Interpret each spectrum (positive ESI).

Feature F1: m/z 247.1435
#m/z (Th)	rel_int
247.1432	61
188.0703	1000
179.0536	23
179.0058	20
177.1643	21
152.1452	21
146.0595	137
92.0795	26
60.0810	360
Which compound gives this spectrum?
Composition C14H19N2O2+; not identified further. Class: Carboxylic acids and derivatives. Retention 8.7 min.
Peaks:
m/z 247.1432 C14H19N2O2+ precursor
m/z 188.0703 C11H10NO2+ loss of C3H9N
m/z 146.0595 C9H8NO+
m/z 60.0810 C3H10N+

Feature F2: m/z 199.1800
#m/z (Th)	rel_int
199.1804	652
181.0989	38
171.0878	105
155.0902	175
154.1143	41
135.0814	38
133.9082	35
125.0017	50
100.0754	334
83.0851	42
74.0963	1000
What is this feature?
Ion C11H23N2O+, likely [M+H]+ of C11H22N2O; structure open. Class: Organic carbonic acids and derivatives. Retention 8.8 min.
Peaks:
m/z 199.1804 C11H23N2O+ precursor
m/z 100.0754 C5H10NO+ loss of C6H13N
m/z 83.0851 C6H11+
m/z 74.0963 C4H12N+
Possible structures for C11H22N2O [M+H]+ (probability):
19% 3-cyclohexyl-1,1-diethylurea, CCN(CC)C(=O)NC1CCCCC1
4% 3-(cyclopentylmethyl)-1,1-diethylurea, CCN(CC)C(=O)NCC1CCCC1
77% something else

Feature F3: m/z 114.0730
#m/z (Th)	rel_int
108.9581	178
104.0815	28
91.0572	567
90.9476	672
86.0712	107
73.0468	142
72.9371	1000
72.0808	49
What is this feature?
No annotation. Retention 8.9 min.

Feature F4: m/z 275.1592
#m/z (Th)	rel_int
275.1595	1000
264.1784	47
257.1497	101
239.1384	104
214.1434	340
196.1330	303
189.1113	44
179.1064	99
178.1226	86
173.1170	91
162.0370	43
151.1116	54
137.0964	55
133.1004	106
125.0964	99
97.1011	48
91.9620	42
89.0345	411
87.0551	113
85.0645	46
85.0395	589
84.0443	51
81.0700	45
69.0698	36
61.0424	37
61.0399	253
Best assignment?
Tentative composition C12H23N2O5+. Retention 9.0 min.
Peaks:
m/z 275.1595 C12H23N2O5+ precursor
m/z 257.1497 C12H21N2O4+ loss of H2O
m/z 239.1384 C12H19N2O3+ loss of 2 H2O
m/z 214.1434 C11H20NO3+ loss of CH3NO2
m/z 196.1330 C11H18NO2+ loss of CH5NO3
m/z 189.1113 C9H17O4+ loss of C3H6N2O
m/z 179.1064 C11H15O2+ loss of CH8N2O3
m/z 178.1226 C11H16NO+ loss of CH7NO4
m/z 173.1170 C9H17O3+
m/z 151.1116 C10H15O+
m/z 137.0964 C9H13O+
m/z 133.1004 C10H13+
m/z 125.0964 C8H13O+
m/z 97.1011 C7H13+
m/z 89.0345 C2H5N2O2+
m/z 87.0551 C3H7N2O+
m/z 85.0645 C5H9O+
m/z 85.0395 C3H5N2O+
m/z 84.0443 C4H6NO+
m/z 81.0700 C6H9+
m/z 69.0698 C5H9+

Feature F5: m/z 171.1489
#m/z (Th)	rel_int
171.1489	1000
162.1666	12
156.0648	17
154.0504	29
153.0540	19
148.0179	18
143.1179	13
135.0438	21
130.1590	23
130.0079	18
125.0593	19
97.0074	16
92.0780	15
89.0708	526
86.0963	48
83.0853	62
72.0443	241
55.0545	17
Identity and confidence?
Ion C9H19N2O+, likely [M+H]+ of C9H18N2O; structure open. Retention 9.0 min.
Peaks:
m/z 171.1489 C9H19N2O+ precursor
m/z 89.0708 C3H9N2O+ loss of C6H10
m/z 86.0963 C5H12N+ loss of C4H7NO
m/z 83.0853 C6H11+ loss of C3H8N2O
m/z 72.0443 C3H6NO+ loss of C6H13N
Possible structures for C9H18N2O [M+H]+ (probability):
26% 3-Cyclohexyl-1,1-dimethylurea, CN(C)C(=O)NC1CCCCC1
74% something else

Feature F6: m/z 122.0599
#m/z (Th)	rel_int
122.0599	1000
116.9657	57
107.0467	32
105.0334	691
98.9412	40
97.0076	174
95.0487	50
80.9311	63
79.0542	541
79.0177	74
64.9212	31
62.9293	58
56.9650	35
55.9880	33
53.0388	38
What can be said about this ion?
Composition C7H8NO+; not identified further. Retention 9.0 min.
Peaks:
m/z 122.0599 C7H8NO+ precursor
m/z 105.0334 C7H5O+ loss of NH3
m/z 95.0487 C6H7O+ loss of HCN
m/z 79.0542 C6H7+ loss of HNCO
m/z 79.0177 C5H3O+ loss of C2H5N
m/z 53.0388 C4H5+ loss of C3H3NO

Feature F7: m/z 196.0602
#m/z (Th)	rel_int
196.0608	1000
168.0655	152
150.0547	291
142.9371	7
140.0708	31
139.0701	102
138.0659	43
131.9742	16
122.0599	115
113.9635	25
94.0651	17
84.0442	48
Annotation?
Composition C9H10NO4+; not identified further. Retention 9.0 min.
Peaks:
m/z 196.0608 C9H10NO4+ precursor
m/z 168.0655 C8H10NO3+ loss of CO
m/z 150.0547 C8H8NO2+ loss of CH2O2
m/z 122.0599 C7H8NO+ loss of C2H2O3
m/z 94.0651 C6H8N+
m/z 84.0442 C4H6NO+

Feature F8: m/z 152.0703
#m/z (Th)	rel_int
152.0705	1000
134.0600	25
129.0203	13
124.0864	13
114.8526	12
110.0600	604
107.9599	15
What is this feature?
Composition C8H10NO2+; not identified further. Retention 9.1 min.
Peaks:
m/z 152.0705 C8H10NO2+ precursor
m/z 134.0600 C8H8NO+ loss of H2O
m/z 110.0600 C6H8NO+ loss of C2H2O

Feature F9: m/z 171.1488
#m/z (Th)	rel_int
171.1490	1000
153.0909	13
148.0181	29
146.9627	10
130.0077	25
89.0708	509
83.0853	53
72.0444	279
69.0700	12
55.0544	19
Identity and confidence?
Ion C9H19N2O+, likely [M+H]+ of C9H18N2O; structure open. Retention 9.1 min.
Peaks:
m/z 171.1490 C9H19N2O+ precursor
m/z 89.0708 C3H9N2O+ loss of C6H10
m/z 83.0853 C6H11+ loss of C3H8N2O
m/z 72.0444 C3H6NO+ loss of C6H13N
Possible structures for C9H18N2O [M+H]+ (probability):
38% 3-Cyclohexyl-1,1-dimethylurea, CN(C)C(=O)NC1CCCCC1
62% something else

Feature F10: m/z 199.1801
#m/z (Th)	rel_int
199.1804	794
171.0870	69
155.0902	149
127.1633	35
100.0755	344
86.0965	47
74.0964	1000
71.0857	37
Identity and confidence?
Ion C11H23N2O+, likely [M+H]+ of C11H22N2O; structure open. Retention 9.2 min.
Peaks:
m/z 199.1804 C11H23N2O+ precursor
m/z 100.0755 C5H10NO+ loss of C6H13N
m/z 86.0965 C5H12N+
m/z 74.0964 C4H12N+
Possible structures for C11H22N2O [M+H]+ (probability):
20% 3-cyclohexyl-1,1-diethylurea, CCN(CC)C(=O)NC1CCCCC1
4% 3-(cyclopentylmethyl)-1,1-diethylurea, CCN(CC)C(=O)NCC1CCCC1
76% something else

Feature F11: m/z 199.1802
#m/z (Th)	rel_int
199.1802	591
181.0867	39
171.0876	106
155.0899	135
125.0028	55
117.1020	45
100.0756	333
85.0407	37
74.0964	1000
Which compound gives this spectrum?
Ion C11H23N2O+, likely [M+H]+ of C11H22N2O; structure open. Class: Organic carbonic acids and derivatives. Retention 9.3 min.
Peaks:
m/z 199.1802 C11H23N2O+ precursor
m/z 117.1020 C5H13N2O+ loss of C6H10
m/z 100.0756 C5H10NO+ loss of C6H13N
m/z 74.0964 C4H12N+
Possible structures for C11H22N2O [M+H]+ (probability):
20% 3-cyclohexyl-1,1-diethylurea, CCN(CC)C(=O)NC1CCCCC1
4% 3-(cyclopentylmethyl)-1,1-diethylurea, CCN(CC)C(=O)NCC1CCCC1
76% something else

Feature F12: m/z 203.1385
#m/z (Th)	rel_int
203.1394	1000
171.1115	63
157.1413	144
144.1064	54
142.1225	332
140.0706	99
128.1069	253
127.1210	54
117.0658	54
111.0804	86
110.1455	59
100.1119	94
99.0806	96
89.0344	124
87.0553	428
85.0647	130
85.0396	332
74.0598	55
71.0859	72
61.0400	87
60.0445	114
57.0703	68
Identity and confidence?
Composition C9H19N2O3+; not identified further. Retention 9.4 min.
Peaks:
m/z 203.1394 C9H19N2O3+ precursor
m/z 142.1225 C8H16NO+ loss of CH3NO2
m/z 140.0706 C7H10NO2+ loss of C2H9NO
m/z 128.1069 C7H14NO+ loss of C2H5NO2
m/z 117.0658 C4H9N2O2+ loss of C5H10O
m/z 111.0804 C7H11O+ loss of C2H8N2O2
m/z 100.1119 C6H14N+
m/z 99.0806 C6H11O+
m/z 89.0344 C2H5N2O2+
m/z 87.0553 C3H7N2O+
m/z 85.0647 C5H9O+
m/z 85.0396 C3H5N2O+
m/z 74.0598 C3H8NO+
m/z 71.0859 C5H11+
m/z 60.0445 C2H6NO+
m/z 57.0703 C4H9+

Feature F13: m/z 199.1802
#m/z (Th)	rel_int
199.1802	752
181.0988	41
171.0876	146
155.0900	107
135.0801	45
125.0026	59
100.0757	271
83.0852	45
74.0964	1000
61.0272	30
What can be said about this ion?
Ion C11H23N2O+, likely [M+H]+ of C11H22N2O; structure open. Class: Organic carbonic acids and derivatives. Retention 9.4 min.
Peaks:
m/z 199.1802 C11H23N2O+ precursor
m/z 100.0757 C5H10NO+ loss of C6H13N
m/z 83.0852 C6H11+
m/z 74.0964 C4H12N+
Possible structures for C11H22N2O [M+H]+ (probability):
20% 3-cyclohexyl-1,1-diethylurea, CCN(CC)C(=O)NC1CCCCC1
4% 3-(cyclopentylmethyl)-1,1-diethylurea, CCN(CC)C(=O)NCC1CCCC1
76% something else

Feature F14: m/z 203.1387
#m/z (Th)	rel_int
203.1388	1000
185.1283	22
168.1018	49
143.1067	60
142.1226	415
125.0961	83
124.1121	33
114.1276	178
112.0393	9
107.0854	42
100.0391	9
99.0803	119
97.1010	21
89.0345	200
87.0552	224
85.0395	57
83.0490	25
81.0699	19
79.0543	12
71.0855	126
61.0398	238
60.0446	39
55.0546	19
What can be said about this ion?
Composition C9H19N2O3+; not identified further. Retention 9.5 min.
Peaks:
m/z 203.1388 C9H19N2O3+ precursor
m/z 185.1283 C9H17N2O2+ loss of H2O
m/z 168.1018 C9H14NO2+ loss of H2O + NH3
m/z 143.1067 C8H15O2+ loss of CH4N2O
m/z 142.1226 C8H16NO+ loss of CH3NO2
m/z 125.0961 C8H13O+ loss of CH6N2O2
m/z 124.1121 C8H14N+ loss of CH5NO3
m/z 114.1276 C7H16N+ loss of C2H3NO3
m/z 107.0854 C8H11+ loss of CH8N2O3
m/z 99.0803 C6H11O+
m/z 97.1010 C7H13+
m/z 89.0345 C2H5N2O2+
m/z 87.0552 C3H7N2O+
m/z 85.0395 C3H5N2O+
m/z 83.0490 C5H7O+
m/z 81.0699 C6H9+
m/z 71.0855 C5H11+
m/z 60.0446 C2H6NO+
m/z 55.0546 C4H7+

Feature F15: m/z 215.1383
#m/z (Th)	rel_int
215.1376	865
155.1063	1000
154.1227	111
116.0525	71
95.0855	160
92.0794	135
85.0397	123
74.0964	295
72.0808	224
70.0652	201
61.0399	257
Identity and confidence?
Ion C10H19N2O3+, likely [M+H]+ of C10H18N2O3; structure open. Retention 9.5 min.
Peaks:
m/z 215.1376 C10H19N2O3+ precursor
m/z 155.1063 C9H15O2+ loss of CH4N2O
m/z 154.1227 C9H16NO+ loss of CH3NO2
m/z 95.0855 C7H11+
m/z 85.0397 C3H5N2O+
m/z 74.0964 C4H12N+
m/z 72.0808 C4H10N+
m/z 70.0652 C4H8N+
Possible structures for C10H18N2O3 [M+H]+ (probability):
22% Dethiobiotin, CC1NC(=O)NC1CCCCCC(=O)O
78% something else

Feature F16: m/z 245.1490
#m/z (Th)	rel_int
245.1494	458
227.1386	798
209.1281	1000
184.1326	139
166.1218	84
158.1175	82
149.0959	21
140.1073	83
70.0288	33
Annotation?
Ion C11H21N2O4+, likely [M+H]+ of C11H20N2O4; structure open. Retention 9.5 min.
Peaks:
m/z 245.1494 C11H21N2O4+ precursor
m/z 227.1386 C11H19N2O3+ loss of H2O
m/z 209.1281 C11H17N2O2+ loss of 2 H2O
m/z 184.1326 C10H18NO2+ loss of CH3NO2
m/z 166.1218 C10H16NO+ loss of CH5NO3
m/z 158.1175 C8H16NO2+ loss of C3H5NO2
m/z 140.1073 C8H14NO+

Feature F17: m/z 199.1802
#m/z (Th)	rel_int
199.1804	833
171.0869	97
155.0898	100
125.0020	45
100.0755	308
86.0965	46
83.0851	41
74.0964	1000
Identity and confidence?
Ion C11H23N2O+, likely [M+H]+ of C11H22N2O; structure open. Retention 9.6 min.
Peaks:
m/z 199.1804 C11H23N2O+ precursor
m/z 100.0755 C5H10NO+ loss of C6H13N
m/z 86.0965 C5H12N+
m/z 83.0851 C6H11+
m/z 74.0964 C4H12N+
Possible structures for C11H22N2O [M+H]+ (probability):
20% 3-cyclohexyl-1,1-diethylurea, CCN(CC)C(=O)NC1CCCCC1
4% 3-(cyclopentylmethyl)-1,1-diethylurea, CCN(CC)C(=O)NCC1CCCC1
76% something else

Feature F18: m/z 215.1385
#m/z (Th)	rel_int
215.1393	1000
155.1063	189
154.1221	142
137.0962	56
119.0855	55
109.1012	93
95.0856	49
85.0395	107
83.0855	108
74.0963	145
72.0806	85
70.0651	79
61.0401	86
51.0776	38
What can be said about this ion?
Ion C10H19N2O3+, likely [M+H]+ of C10H18N2O3; structure open. Retention 9.7 min.
Peaks:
m/z 215.1393 C10H19N2O3+ precursor
m/z 155.1063 C9H15O2+ loss of CH4N2O
m/z 154.1221 C9H16NO+ loss of CH3NO2
m/z 137.0962 C9H13O+ loss of CH6N2O2
m/z 119.0855 C9H11+ loss of CH8N2O3
m/z 109.1012 C8H13+
m/z 95.0856 C7H11+
m/z 85.0395 C3H5N2O+
m/z 83.0855 C6H11+
m/z 74.0963 C4H12N+
m/z 72.0806 C4H10N+
m/z 70.0651 C4H8N+
Possible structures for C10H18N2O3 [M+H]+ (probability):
22% Dethiobiotin, CC1NC(=O)NC1CCCCCC(=O)O
78% something else

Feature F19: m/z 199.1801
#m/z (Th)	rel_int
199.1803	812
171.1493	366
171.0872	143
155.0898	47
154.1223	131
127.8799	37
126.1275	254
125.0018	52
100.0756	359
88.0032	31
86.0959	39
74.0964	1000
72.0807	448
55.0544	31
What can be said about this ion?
Ion C11H23N2O+, likely [M+H]+ of C11H22N2O; structure open. Class: Organic carbonic acids and derivatives. Retention 9.8 min.
Peaks:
m/z 199.1803 C11H23N2O+ precursor
m/z 171.1493 C9H19N2O+ loss of C2H4
m/z 154.1223 C9H16NO+ loss of C2H7N
m/z 126.1275 C8H16N+ loss of C3H7NO
m/z 100.0756 C5H10NO+ loss of C6H13N
m/z 74.0964 C4H12N+
m/z 72.0807 C4H10N+
Possible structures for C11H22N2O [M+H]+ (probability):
39% 3-cyclohexyl-1,1-diethylurea, CCN(CC)C(=O)NC1CCCCC1
61% something else

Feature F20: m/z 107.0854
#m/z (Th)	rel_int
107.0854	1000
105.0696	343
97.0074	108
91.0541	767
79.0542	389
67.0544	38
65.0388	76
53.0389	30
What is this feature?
Composition C8H11+; not identified further. Retention 9.8 min.
Peaks:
m/z 107.0854 C8H11+ precursor
m/z 91.0541 C7H7+ loss of CH4
m/z 79.0542 C6H7+ loss of C2H4
m/z 67.0544 C5H7+ loss of C3H4
m/z 65.0388 C5H5+ loss of C3H6

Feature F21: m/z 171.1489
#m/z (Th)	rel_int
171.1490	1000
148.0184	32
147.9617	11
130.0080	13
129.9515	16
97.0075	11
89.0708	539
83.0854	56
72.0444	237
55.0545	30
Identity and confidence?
Ion C9H19N2O+, likely [M+H]+ of C9H18N2O; structure open. Retention 9.8 min.
Peaks:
m/z 171.1490 C9H19N2O+ precursor
m/z 89.0708 C3H9N2O+ loss of C6H10
m/z 83.0854 C6H11+ loss of C3H8N2O
m/z 72.0444 C3H6NO+ loss of C6H13N
m/z 55.0545 C4H7+
Possible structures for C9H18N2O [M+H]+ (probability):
38% 3-Cyclohexyl-1,1-dimethylurea, CN(C)C(=O)NC1CCCCC1
62% something else

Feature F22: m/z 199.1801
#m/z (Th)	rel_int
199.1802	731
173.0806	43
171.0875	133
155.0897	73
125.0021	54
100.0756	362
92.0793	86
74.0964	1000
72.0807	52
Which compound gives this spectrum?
Ion C11H23N2O+, likely [M+H]+ of C11H22N2O; structure open. Class: Organic carbonic acids and derivatives. Retention 9.9 min.
Peaks:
m/z 199.1802 C11H23N2O+ precursor
m/z 100.0756 C5H10NO+ loss of C6H13N
m/z 74.0964 C4H12N+
m/z 72.0807 C4H10N+
Possible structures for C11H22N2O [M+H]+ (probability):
20% 3-cyclohexyl-1,1-diethylurea, CCN(CC)C(=O)NC1CCCCC1
4% 3-(cyclopentylmethyl)-1,1-diethylurea, CCN(CC)C(=O)NCC1CCCC1
76% something else

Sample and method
Organism: Homo sapiens
Preparation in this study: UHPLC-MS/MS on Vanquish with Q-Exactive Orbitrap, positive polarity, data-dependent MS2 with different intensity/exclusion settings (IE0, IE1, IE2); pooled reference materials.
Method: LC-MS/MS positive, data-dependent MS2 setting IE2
Material: breast milk
Study: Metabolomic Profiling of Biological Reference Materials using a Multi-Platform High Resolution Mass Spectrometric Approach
